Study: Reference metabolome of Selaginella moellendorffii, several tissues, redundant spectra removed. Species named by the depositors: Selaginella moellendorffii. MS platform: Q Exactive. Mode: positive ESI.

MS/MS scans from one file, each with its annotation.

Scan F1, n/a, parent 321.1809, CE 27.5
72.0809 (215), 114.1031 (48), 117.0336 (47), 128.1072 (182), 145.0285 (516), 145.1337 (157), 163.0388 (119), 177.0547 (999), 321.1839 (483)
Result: Ion C17H25N2O4+, likely [M+H]+ of C17H24N2O4; structure open. Class: Cinnamic acids and derivatives. (p = 0.97).
Possible structures for C17H24N2O4 [M+H]+ (probability): CCC(=O)NCCCCNC(=O)C=Cc1ccc(O)c(OC)c1 (in silico), p=0.16; COc1cc(C=CC(=O)NCCCCCNC(C)=O)ccc1O (in silico), p=0.05; something else, p=0.79
Fragment ions: 321.1839 C17H25N2O4+ precursor; 177.0547 C10H9O3+; 163.0388 C9H7O3+; 145.1337 C7H17N2O+; 145.0285 C9H5O2+; 128.1072 C7H14NO+; 117.0336 C8H5O+; 72.0809 C4H10N+

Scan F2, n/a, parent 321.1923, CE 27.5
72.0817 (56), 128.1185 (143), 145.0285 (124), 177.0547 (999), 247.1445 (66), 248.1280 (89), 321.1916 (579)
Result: Ion C16H25N4O3+, likely [M+H]+ of C16H24N4O3; structure open. (p = 0.96).
Possible structures for C16H24N4O3 [M+H]+ (probability): CN=C(N)NCCCCNC(=O)C=Cc1ccc(O)c(OC)c1 (in silico), p=0.20; something else, p=0.80
Fragment ions: 321.1916 C16H25N4O3+ precursor; 248.1280 C14H18NO3+ (loss of C2H7N3); 247.1445 C14H19N2O2+ (loss of C2H6N2O); 177.0547 C10H9O3+; 145.0285 C9H5O2+; 128.1185 C6H14N3+; 72.0817 C4H10N+

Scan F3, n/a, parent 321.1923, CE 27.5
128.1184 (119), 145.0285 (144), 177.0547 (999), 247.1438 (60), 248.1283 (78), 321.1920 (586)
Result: Ion C16H25N4O3+, likely [M+H]+ of C16H24N4O3; structure open. Class: Cinnamic acids and derivatives. (p = 0.96).
Possible structures for C16H24N4O3 [M+H]+ (probability): CN=C(N)NCCCCNC(=O)C=Cc1ccc(O)c(OC)c1 (in silico), p=0.20; something else, p=0.80
Fragment ions: 321.1920 C16H25N4O3+ precursor; 248.1283 C14H18NO3+ (loss of C2H7N3); 247.1438 C14H19N2O2+ (loss of C2H6N2O); 177.0547 C10H9O3+; 145.0285 C9H5O2+; 128.1184 C6H14N3+

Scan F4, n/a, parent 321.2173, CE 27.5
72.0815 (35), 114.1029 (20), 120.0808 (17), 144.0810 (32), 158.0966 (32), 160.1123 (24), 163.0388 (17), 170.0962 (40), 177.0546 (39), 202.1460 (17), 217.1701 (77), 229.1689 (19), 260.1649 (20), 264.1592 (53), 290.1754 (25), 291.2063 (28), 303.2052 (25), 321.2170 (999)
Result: Ion C18H29N2O3+, likely [M+H]+ of C18H28N2O3; structure open. (p = 0.75).
Fragment ions: 321.2170 C18H29N2O3+ precursor; 291.2063 C17H27N2O2+ (loss of CH2O); 290.1754 C17H24NO3+ (loss of CH5N); 264.1592 C15H22NO3+ (loss of C3H7N); 260.1649 C16H22NO2+ (loss of C2H7NO); 217.1701 C14H21N2+; 202.1460 C13H18N2+•; 177.0546 C10H9O3+; 170.0962 C12H12N+; 163.0388 C9H7O3+; 160.1123 C11H14N+; 158.0966 C11H12N+; 144.0810 C10H10N+; 120.0808 C8H10N+; 72.0815 C4H10N+

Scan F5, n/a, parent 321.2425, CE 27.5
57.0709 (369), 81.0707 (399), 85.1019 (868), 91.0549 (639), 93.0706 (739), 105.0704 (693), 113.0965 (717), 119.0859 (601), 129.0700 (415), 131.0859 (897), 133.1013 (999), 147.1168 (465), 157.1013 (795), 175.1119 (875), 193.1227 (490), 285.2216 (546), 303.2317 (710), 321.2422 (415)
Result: The ion is best explained as C20H33O3+.
Fragment ions: 321.2422 C20H33O3+ precursor; 303.2317 C20H31O2+ (loss of H2O); 285.2216 C20H29O+ (loss of 2 H2O); 193.1227 C12H17O2+; 175.1119 C12H15O+; 157.1013 C12H13+; 147.1168 C11H15+; 133.1013 C10H13+; 131.0859 C10H11+; 129.0700 C10H9+; 119.0859 C9H11+; 113.0965 C7H13O+; 105.0704 C8H9+; 93.0706 C7H9+; 91.0549 C7H7+; 85.1019 C6H13+; 81.0707 C6H9+; 57.0709 C4H9+

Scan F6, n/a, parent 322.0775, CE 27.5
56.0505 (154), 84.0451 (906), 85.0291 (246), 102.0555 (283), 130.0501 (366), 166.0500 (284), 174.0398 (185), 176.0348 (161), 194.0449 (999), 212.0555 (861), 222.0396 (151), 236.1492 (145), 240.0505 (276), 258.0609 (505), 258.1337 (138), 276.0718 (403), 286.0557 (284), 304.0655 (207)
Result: Ion C11H16NO10+, likely [M+H]+ of C11H15NO10; structure open. Class: Carboxylic acids and derivatives. (p = 0.98).
Possible structures for C11H15NO10 [M+H]+ (probability): O=C(O)CCC(NC(=O)CC(O)(CC(=O)O)C(=O)O)C(=O)O, p=0.37; O=C(O)CCC(NC(=O)C(O)(CC(=O)O)CC(=O)O)C(=O)O, p=0.11; NC(CCC(=O)O)C(=O)OC(CC(=O)O)(CC(=O)O)C(=O)O, p=0.06; something else, p=0.46
Fragment ions: 286.0557 C11H12NO8+ (loss of 2 H2O); 276.0718 C10H14NO8+ (loss of CH2O2); 258.0609 C10H12NO7+ (loss of CH2O2 + H2O); 240.0505 C10H10NO6+ (loss of CH6O4); 222.0396 C10H8NO5+; 212.0555 C9H10NO5+; 194.0449 C9H8NO4+; 176.0348 C9H6NO3+; 174.0398 C6H8NO5+; 166.0500 C8H8NO3+; 130.0501 C5H8NO3+; 102.0555 C4H8NO2+; 85.0291 C4H5O2+; 84.0451 C4H6NO+; 56.0505 C3H6N+

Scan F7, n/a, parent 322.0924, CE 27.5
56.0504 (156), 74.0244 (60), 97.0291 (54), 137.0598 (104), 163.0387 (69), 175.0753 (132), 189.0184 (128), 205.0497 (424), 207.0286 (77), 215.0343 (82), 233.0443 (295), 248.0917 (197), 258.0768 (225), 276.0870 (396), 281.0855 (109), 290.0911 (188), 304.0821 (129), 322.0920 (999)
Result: Ion C15H16NO7+, likely [M+H]+ of C15H15NO7; structure open. (p = 0.90).
Fragment ions: 322.0920 C15H16NO7+ precursor; 304.0821 C15H14NO6+ (loss of H2O); 276.0870 C14H14NO5+ (loss of CH2O2); 258.0768 C14H12NO4+ (loss of CH2O2 + H2O); 248.0917 C13H14NO4+ (loss of C2H2O3); 233.0443 C12H9O5+ (loss of C3H7NO2); 215.0343 C12H7O4+; 207.0286 C10H7O5+; 205.0497 C11H9O4+; 175.0753 C11H11O2+; 163.0387 C9H7O3+; 137.0598 C8H9O2+; 97.0291 C5H5O2+; 74.0244 C2H4NO2+; 56.0504 C3H6N+

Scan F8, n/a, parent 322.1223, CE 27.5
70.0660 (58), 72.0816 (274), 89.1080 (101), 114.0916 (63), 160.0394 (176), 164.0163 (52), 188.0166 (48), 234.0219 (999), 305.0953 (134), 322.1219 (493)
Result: Formula C15H19N3O3S ([M+H]+), rings plus double bonds: 8. No structure assigned.
Fragment ions: 322.1219 C15H20N3O3S+ precursor; 305.0953 C15H17N2O3S+ (loss of NH3); 234.0219 C11H8NO3S+ (loss of C4H12N2); 188.0166 C10H6NOS+; 164.0163 C8H6NOS+; 160.0394 C9H6NO2+; 114.0916 C6H12NO+; 89.1080 C4H13N2+; 72.0816 C4H10N+; 70.0660 C4H8N+

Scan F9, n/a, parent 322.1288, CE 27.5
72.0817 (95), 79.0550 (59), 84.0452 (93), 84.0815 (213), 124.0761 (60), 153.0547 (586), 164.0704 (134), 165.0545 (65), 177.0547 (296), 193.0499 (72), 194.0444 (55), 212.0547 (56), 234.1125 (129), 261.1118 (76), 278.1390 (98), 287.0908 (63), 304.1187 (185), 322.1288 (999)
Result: The ion is C16H20NO6+. (p = 0.98).
Fragment ions: 322.1288 C16H20NO6+ precursor; 304.1187 C16H18NO5+ (loss of H2O); 278.1390 C15H20NO4+ (loss of CO2); 261.1118 C15H17O4+ (loss of CH3NO2); 234.1125 C13H16NO3+ (loss of C3H4O3); 194.0444 C9H8NO4+; 193.0499 C10H9O4+; 177.0547 C10H9O3+; 165.0545 C9H9O3+; 164.0704 C9H10NO2+; 153.0547 C8H9O3+; 124.0761 C7H10NO+; 84.0815 C5H10N+; 84.0452 C4H6NO+; 79.0550 C6H7+; 72.0817 C4H10N+

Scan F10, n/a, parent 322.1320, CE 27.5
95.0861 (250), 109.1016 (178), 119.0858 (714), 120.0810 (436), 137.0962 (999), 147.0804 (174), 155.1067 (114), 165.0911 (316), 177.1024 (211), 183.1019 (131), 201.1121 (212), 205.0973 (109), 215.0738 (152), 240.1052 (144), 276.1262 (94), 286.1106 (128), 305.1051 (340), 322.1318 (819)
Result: Ion C13H24NO6S+, likely [M+H]+ of C13H23NO6S; structure open. Class: Carboxylic acids and derivatives. (p = 0.97).
Possible structures for C13H23NO6S [M+H]+ (probability): NC(CSC(CCCCCCC(=O)O)CC(=O)O)C(=O)O (in silico), p=0.13; something else, p=0.87
Fragment ions: 322.1318 C13H24NO6S+ precursor; 305.1051 C13H21O6S+ (loss of NH3); 286.1106 C13H20NO4S+ (loss of 2 H2O); 276.1262 C12H22NO4S+ (loss of CH2O2); 240.1052 C12H18NO2S+ (loss of CH6O4); 215.0738 C10H15O3S+; 201.1121 C10H17O4+; 183.1019 C10H15O3+; 165.0911 C10H13O2+; 155.1067 C9H15O2+; 147.0804 C10H11O+; 137.0962 C9H13O+; 120.0810 C8H10N+; 119.0858 C9H11+; 109.1016 C8H13+; 95.0861 C7H11+

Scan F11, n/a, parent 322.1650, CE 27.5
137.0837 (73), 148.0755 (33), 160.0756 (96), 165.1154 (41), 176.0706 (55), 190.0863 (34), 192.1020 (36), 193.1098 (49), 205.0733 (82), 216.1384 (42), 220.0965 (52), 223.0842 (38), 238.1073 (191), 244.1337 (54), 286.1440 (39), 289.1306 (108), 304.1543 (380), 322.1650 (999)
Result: Ion C17H24NO5+, likely [M+H]+ of C17H23NO5; structure open. (p = 0.84).
Fragment ions: 322.1650 C17H24NO5+ precursor; 304.1543 C17H22NO4+ (loss of H2O); 289.1306 C16H19NO4+•; 286.1440 C17H20NO3+ (loss of 2 H2O); 244.1337 C15H18NO2+ (loss of C2H6O3); 238.1073 C12H16NO4+ (loss of C5H8O); 223.0842 C11H13NO4+•; 220.0965 C12H14NO3+; 216.1384 C14H18NO+; 205.0733 C11H11NO3+•; 193.1098 C11H15NO2+•; 192.1020 C11H14NO2+; 190.0863 C11H12NO2+; 176.0706 C10H10NO2+; 165.1154 C10H15NO+•; 160.0756 C10H10NO+; 148.0755 C9H10NO+; 137.0837 C8H11NO+•

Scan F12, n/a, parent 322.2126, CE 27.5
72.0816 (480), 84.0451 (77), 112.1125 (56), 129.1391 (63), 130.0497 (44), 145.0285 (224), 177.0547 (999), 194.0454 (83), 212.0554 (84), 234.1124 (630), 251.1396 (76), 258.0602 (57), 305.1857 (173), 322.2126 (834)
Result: Ion C17H28N3O3+, likely [M+H]+ of C17H27N3O3; structure open. (p = 0.98).
Possible structures for C17H27N3O3 [M+H]+ (probability): COc1cc(C=CC(=O)NCCCNCCCCN)ccc1O (in silico), p=0.18; COc1cc(C=CC(=O)NCCCCNCCCN)ccc1O, p=0.16; something else, p=0.66
Fragment ions: 322.2126 C17H28N3O3+ precursor; 305.1857 C17H25N2O3+ (loss of NH3); 251.1396 C13H19N2O3+ (loss of C4H9N); 234.1124 C13H16NO3+ (loss of C4H12N2); 177.0547 C10H9O3+; 145.0285 C9H5O2+; 130.0497 C5H8NO3+; 129.1391 C7H17N2+; 112.1125 C7H14N+; 84.0451 C4H6NO+; 72.0816 C4H10N+

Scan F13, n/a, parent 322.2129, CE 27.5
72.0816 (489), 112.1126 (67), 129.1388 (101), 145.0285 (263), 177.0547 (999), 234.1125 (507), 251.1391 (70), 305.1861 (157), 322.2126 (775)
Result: Ion C17H28N3O3+, likely [M+H]+ of C17H27N3O3; structure open. (p = 0.99).
Possible structures for C17H27N3O3 [M+H]+ (probability): COc1cc(C=CC(=O)NCCCNCCCCN)ccc1O (in silico), p=0.18; COc1cc(C=CC(=O)NCCCCNCCCN)ccc1O, p=0.16; something else, p=0.66
Fragment ions: 322.2126 C17H28N3O3+ precursor; 305.1861 C17H25N2O3+ (loss of NH3); 251.1391 C13H19N2O3+ (loss of C4H9N); 234.1125 C13H16NO3+ (loss of C4H12N2); 177.0547 C10H9O3+; 145.0285 C9H5O2+; 129.1388 C7H17N2+; 112.1126 C7H14N+; 72.0816 C4H10N+

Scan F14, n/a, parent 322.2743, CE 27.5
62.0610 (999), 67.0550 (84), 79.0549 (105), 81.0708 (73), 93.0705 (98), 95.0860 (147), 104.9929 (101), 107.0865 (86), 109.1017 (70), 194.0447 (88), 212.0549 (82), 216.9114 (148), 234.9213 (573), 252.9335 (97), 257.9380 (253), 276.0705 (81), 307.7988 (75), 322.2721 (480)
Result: N-acylethanolamine; NAE 18:3; C20H35NO2; [M+H]+.
Fragment ions: 322.2721 C20H36NO2+ precursor; 109.1017 C8H13+; 107.0865 C8H11+; 95.0860 C7H11+; 93.0705 C7H9+; 81.0708 C6H9+; 79.0549 C6H7+; 67.0550 C5H7+; 62.0610 C2H8NO+

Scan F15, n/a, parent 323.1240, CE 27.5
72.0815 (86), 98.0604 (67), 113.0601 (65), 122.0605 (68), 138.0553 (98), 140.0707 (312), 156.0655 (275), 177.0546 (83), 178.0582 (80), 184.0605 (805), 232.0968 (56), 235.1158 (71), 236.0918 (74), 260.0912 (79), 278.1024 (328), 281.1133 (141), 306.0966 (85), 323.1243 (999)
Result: The ion is C15H19N2O6+. (p = 0.95).
Fragment ions: 323.1243 C15H19N2O6+ precursor; 281.1133 C13H17N2O5+ (loss of C2H2O); 278.1024 C14H16NO5+ (loss of CH3NO); 236.0918 C12H14NO4+ (loss of C3H5NO2); 232.0968 C13H14NO3+ (loss of C2H5NO3); 184.0605 C8H10NO4+; 177.0546 C10H9O3+; 156.0655 C7H10NO3+; 140.0707 C7H10NO2+; 138.0553 C7H8NO2+; 122.0605 C7H8NO+; 113.0601 C6H9O2+; 98.0604 C5H8NO+; 72.0815 C4H10N+

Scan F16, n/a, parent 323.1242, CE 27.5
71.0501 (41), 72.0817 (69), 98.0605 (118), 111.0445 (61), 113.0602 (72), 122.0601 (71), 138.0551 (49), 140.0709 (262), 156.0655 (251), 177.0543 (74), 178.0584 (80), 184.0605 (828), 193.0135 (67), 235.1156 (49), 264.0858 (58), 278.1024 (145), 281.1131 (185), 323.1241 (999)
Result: The ion is C15H19N2O6+. (p = 0.95).
Fragment ions: 323.1241 C15H19N2O6+ precursor; 281.1131 C13H17N2O5+ (loss of C2H2O); 278.1024 C14H16NO5+ (loss of CH3NO); 193.0135 C9H5O5+; 184.0605 C8H10NO4+; 177.0543 C10H9O3+; 156.0655 C7H10NO3+; 140.0709 C7H10NO2+; 138.0551 C7H8NO2+; 122.0601 C7H8NO+; 113.0602 C6H9O2+; 111.0445 C6H7O2+; 98.0605 C5H8NO+; 72.0817 C4H10N+; 71.0501 C4H7O+

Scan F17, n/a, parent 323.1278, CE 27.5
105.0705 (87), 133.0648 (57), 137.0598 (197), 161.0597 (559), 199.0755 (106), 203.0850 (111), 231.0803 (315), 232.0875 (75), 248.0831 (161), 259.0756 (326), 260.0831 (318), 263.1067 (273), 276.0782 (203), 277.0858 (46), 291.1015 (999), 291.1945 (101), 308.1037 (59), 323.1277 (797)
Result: The ion is C20H19O4+. (p = 1.00).
Fragment ions: 323.1277 C20H19O4+ precursor; 291.1015 C19H15O3+ (loss of CH4O); 277.0858 C18H13O3+ (loss of C2H6O); 276.0782 C18H12O3+•; 263.1067 C18H15O2+ (loss of C2H4O2); 260.0831 C18H12O2+•; 259.0756 C18H11O2+ (loss of C2H8O2); 248.0831 C17H12O2+•; 231.0803 C17H11O+ (loss of C3H8O3); 203.0850 C16H11+; 199.0755 C13H11O2+; 161.0597 C10H9O2+; 137.0598 C8H9O2+; 133.0648 C9H9O+; 105.0705 C8H9+

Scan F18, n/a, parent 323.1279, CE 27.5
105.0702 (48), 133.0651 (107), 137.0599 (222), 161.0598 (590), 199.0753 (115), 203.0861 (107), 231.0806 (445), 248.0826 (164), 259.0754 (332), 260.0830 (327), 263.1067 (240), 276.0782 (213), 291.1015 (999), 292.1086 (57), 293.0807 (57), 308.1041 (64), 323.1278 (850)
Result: The ion is C20H19O4+. (p = 1.00).
Fragment ions: 323.1278 C20H19O4+ precursor; 293.0807 C18H13O4+ (loss of C2H6); 291.1015 C19H15O3+ (loss of CH4O); 276.0782 C18H12O3+•; 263.1067 C18H15O2+ (loss of C2H4O2); 260.0830 C18H12O2+•; 259.0754 C18H11O2+ (loss of C2H8O2); 231.0806 C17H11O+ (loss of C3H8O3); 203.0861 C16H11+; 199.0753 C13H11O2+; 161.0598 C10H9O2+; 137.0599 C8H9O2+; 133.0651 C9H9O+; 105.0702 C8H9+

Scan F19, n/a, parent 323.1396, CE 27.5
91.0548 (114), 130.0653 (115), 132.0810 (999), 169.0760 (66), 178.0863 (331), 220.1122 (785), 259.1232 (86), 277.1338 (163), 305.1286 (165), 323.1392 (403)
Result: Ion C19H19N2O3+, likely [M+H]+ of C19H18N2O3; structure open. (p = 0.91).
Possible structures for C19H18N2O3 [M+H]+ (probability): O=C(CNC(Cc1ccccc1)C(=O)O)c1c[nH]c2ccccc12 (in silico), p=0.19; something else, p=0.81
Fragment ions: 323.1392 C19H19N2O3+ precursor; 305.1286 C19H17N2O2+ (loss of H2O); 277.1338 C18H17N2O+ (loss of CH2O2); 259.1232 C18H15N2+ (loss of CH2O2 + H2O); 220.1122 C16H14N+; 178.0863 C10H12NO2+; 169.0760 C11H9N2+; 132.0810 C9H10N+; 130.0653 C9H8N+; 91.0548 C7H7+

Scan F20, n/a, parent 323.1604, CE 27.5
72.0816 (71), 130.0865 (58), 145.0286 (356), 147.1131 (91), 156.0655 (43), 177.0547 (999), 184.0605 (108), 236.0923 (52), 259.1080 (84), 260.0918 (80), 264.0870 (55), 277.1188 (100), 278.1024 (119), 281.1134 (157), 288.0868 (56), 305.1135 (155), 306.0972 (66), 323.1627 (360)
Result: Ion C16H23N2O5+, likely [M+H]+ of C16H22N2O5; structure open. (p = 0.94).
Possible structures for C16H22N2O5 [M+H]+ (probability): COc1cc(C=CC(=O)NC(CCCCN)C(=O)O)ccc1O (in silico), p=0.13; Feruloyl lysine, COc1cc(C=CC(=O)NCCCCC(N)C(=O)O)ccc1O (in silico), p=0.04; COc1cc(C=CC(=O)NCCCCNC(=O)CO)ccc1O (in silico), p=0.04; something else, p=0.79
Fragment ions: 323.1627 C16H23N2O5+ precursor; 281.1134 C13H17N2O5+ (loss of C3H6); 278.1024 C14H16NO5+ (loss of C2H7N); 277.1188 C14H17N2O4+ (loss of C2H6O); 264.0870 C13H14NO5+ (loss of C3H9N); 260.0918 C14H14NO4+ (loss of C2H9NO); 259.1080 C14H15N2O3+ (loss of C2H8O2); 236.0923 C12H14NO4+ (loss of C4H9NO); 184.0605 C8H10NO4+; 177.0547 C10H9O3+; 156.0655 C7H10NO3+; 147.1131 C6H15N2O2+; 145.0286 C9H5O2+; 130.0865 C6H12NO2+; 72.0816 C4H10N+

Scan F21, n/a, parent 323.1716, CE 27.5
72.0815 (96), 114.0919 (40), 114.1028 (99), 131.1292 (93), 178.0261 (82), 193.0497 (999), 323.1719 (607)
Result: Ion C15H23N4O4+, likely [M+H]+ of C15H22N4O4; structure open. (p = 0.92).
Fragment ions: 323.1719 C15H23N4O4+ precursor; 193.0497 C10H9O4+; 131.1292 C5H15N4+; 114.1028 C5H12N3+; 114.0919 C6H12NO+; 72.0815 C4H10N+

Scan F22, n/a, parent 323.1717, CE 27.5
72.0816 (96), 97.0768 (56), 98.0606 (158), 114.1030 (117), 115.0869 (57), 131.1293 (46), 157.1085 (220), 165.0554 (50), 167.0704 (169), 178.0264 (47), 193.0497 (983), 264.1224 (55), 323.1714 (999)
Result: Ion C15H23N4O4+, likely [M+H]+ of C15H22N4O4; structure open. (p = 0.79).
Fragment ions: 323.1714 C15H23N4O4+ precursor; 193.0497 C10H9O4+; 167.0704 C9H11O3+; 165.0554 C9H9O3+; 157.1085 C6H13N4O+; 131.1293 C5H15N4+; 115.0869 C5H11N2O+; 114.1030 C5H12N3+; 98.0606 C5H8NO+; 97.0768 C5H9N2+; 72.0816 C4H10N+

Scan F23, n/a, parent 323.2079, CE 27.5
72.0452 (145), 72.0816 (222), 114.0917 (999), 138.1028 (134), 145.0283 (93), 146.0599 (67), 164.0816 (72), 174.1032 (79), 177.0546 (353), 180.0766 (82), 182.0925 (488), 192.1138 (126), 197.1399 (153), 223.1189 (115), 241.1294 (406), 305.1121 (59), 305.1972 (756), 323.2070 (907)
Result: Best ion formula, uncertain: C16H27N4O3+. (p = 0.67).
Fragment ions: 323.2070 C16H27N4O3+ precursor; 305.1972 C16H25N4O2+ (loss of H2O); 241.1294 C10H17N4O3+ (loss of C6H10); 223.1189 C10H15N4O2+; 197.1399 C9H17N4O+; 192.1138 C10H14N3O+; 182.0925 C8H12N3O2+; 180.0766 C8H10N3O2+; 177.0546 C10H9O3+; 174.1032 C10H12N3+; 164.0816 C8H10N3O+; 146.0599 C9H8NO+; 145.0283 C9H5O2+; 138.1028 C7H12N3+; 114.0917 C6H12NO+; 72.0816 C4H10N+; 72.0452 C3H6NO+

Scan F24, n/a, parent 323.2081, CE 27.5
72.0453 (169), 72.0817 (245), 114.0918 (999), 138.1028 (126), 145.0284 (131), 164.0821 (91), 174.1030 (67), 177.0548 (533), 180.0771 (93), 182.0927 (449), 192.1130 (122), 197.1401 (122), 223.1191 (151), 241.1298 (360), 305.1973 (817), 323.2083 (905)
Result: Best ion formula, uncertain: C16H27N4O3+. (p = 0.67).
Fragment ions: 323.2083 C16H27N4O3+ precursor; 305.1973 C16H25N4O2+ (loss of H2O); 241.1298 C10H17N4O3+ (loss of C6H10); 223.1191 C10H15N4O2+; 197.1401 C9H17N4O+; 192.1130 C10H14N3O+; 182.0927 C8H12N3O2+; 180.0771 C8H10N3O2+; 177.0548 C10H9O3+; 174.1030 C10H12N3+; 164.0821 C8H10N3O+; 145.0284 C9H5O2+; 138.1028 C7H12N3+; 114.0918 C6H12NO+; 72.0817 C4H10N+; 72.0453 C3H6NO+

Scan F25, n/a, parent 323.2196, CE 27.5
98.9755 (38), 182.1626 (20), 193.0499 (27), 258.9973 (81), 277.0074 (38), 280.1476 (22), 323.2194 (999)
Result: Not annotated.

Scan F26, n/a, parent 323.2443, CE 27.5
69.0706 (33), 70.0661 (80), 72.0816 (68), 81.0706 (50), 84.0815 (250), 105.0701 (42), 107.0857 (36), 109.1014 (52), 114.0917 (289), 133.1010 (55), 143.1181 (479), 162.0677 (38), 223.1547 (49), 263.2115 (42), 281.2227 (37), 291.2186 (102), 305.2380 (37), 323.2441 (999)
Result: The ion is C17H31N4O2+. (p = 0.98).
Fragment ions: 323.2441 C17H31N4O2+ precursor; 291.2186 C16H27N4O+ (loss of CH4O); 281.2227 C16H29N2O2+ (loss of CH2N2); 263.2115 C16H27N2O+ (loss of CH4N2O); 143.1181 C7H15N2O+; 133.1010 C10H13+; 114.0917 C6H12NO+; 109.1014 C8H13+; 107.0857 C8H11+; 105.0701 C8H9+; 84.0815 C5H10N+; 81.0706 C6H9+; 72.0816 C4H10N+; 70.0661 C4H8N+; 69.0706 C5H9+

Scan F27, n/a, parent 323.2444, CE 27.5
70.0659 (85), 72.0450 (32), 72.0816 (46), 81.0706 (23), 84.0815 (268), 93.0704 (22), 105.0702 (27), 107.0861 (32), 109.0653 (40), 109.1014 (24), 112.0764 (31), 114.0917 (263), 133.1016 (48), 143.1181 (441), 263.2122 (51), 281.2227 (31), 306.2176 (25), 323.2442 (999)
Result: The ion is C17H31N4O2+. (p = 0.98).
Fragment ions: 323.2442 C17H31N4O2+ precursor; 306.2176 C17H28N3O2+ (loss of NH3); 281.2227 C16H29N2O2+ (loss of CH2N2); 263.2122 C16H27N2O+ (loss of CH4N2O); 143.1181 C7H15N2O+; 133.1016 C10H13+; 114.0917 C6H12NO+; 112.0764 C6H10NO+; 109.1014 C8H13+; 109.0653 C7H9O+; 107.0861 C8H11+; 105.0702 C8H9+; 93.0704 C7H9+; 84.0815 C5H10N+; 81.0706 C6H9+; 72.0816 C4H10N+; 72.0450 C3H6NO+; 70.0659 C4H8N+

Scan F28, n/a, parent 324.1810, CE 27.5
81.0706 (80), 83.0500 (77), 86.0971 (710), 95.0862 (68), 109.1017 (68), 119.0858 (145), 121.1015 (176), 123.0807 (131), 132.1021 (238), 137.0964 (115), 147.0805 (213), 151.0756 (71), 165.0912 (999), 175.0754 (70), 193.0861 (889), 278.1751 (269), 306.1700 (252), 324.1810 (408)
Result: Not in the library, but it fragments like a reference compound (CCC1CC2C(=O)CCC2C(C(=O)N=C(C(=O)O)C(C)CC)C1) offset by +1.9793 = +O -CH2. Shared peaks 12, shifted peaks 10. Formula C17H25NO5, [M+H]+. The link is tentative.
Fragment ions: 324.1810 C17H26NO5+ precursor; 306.1700 C17H24NO4+ (loss of H2O); 278.1751 C16H24NO3+ (loss of CH2O2); 193.0861 C11H13O3+; 175.0754 C11H11O2+; 165.0912 C10H13O2+; 147.0805 C10H11O+; 137.0964 C9H13O+; 132.1021 C6H14NO2+; 123.0807 C8H11O+; 121.1015 C9H13+; 119.0858 C9H11+; 95.0862 C7H11+; 86.0971 C5H12N+; 83.0500 C5H7O+; 81.0706 C6H9+

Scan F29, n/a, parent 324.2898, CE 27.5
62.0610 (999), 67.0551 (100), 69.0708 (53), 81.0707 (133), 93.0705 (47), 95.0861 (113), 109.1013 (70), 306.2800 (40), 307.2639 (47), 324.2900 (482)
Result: Lipid NAE 18:2 (C20H37NO2, [M+H]+); chains and positions are not fixed. (p = 0.99).
Fragment ions: 324.2900 C20H38NO2+ precursor; 307.2639 C20H35O2+ (loss of NH3); 306.2800 C20H36NO+ (loss of H2O); 109.1013 C8H13+; 95.0861 C7H11+; 93.0705 C7H9+; 81.0707 C6H9+; 69.0708 C5H9+; 67.0551 C5H7+; 62.0610 C2H8NO+
